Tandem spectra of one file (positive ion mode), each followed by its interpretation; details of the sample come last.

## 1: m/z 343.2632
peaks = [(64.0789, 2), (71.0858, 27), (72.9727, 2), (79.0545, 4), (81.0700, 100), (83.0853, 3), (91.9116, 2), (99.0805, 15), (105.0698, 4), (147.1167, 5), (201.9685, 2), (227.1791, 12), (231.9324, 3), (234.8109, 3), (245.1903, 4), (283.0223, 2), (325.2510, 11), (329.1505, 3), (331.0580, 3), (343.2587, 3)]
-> Ion formula probably C23H35O2+. Another ion of the same compound would help confirm this. Confidence 0.53. Eluted at 464 s.
Peak formulas, by exact mass: 71.0858: C5H11+ | 81.0700: C6H9+ | 99.0805: C6H11O+ | 147.1167: C11H15+ | 227.1791: C17H23+ | 245.1903: C17H25O+ loss of C6H10O

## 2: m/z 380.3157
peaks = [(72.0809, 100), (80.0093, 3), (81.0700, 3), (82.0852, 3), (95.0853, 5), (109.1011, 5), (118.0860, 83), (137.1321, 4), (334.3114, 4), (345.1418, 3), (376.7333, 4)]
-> Likely formula C23H41NO3 ([M+H]+, ion C23H42NO3+). Likely class: Carboxylic acids and derivatives. Confidence 0.96. Eluted at 461 s.
Peak formulas, by exact mass: 72.0809: C4H10N+ | 95.0853: C7H11+ | 109.1011: C8H13+ | 118.0860: C5H12NO2+ | 334.3114: C22H40NO+ loss of CH2O2

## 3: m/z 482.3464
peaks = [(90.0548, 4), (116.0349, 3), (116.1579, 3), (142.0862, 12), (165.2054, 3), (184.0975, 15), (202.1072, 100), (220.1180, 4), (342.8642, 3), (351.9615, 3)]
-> Likely formula C27H47NO6 ([M+H]+, ion C27H48NO6+). Confidence 0.93. Eluted at 462 s.
Peak formulas, by exact mass: 142.0862: C7H12NO2+ | 184.0975: C9H14NO3+ | 202.1072: C9H16NO4+ | 220.1180: C9H18NO5+

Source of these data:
Source given for the study: C57BL/6N
Instrument: Q Exactive
Time: necropsy
Extract: methanol-water (1:1)
Material: control food
Method: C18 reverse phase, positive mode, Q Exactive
Latitude and longitude as deposited: 42.06 N, 87.67 W
Title: ONR Primary - Stool
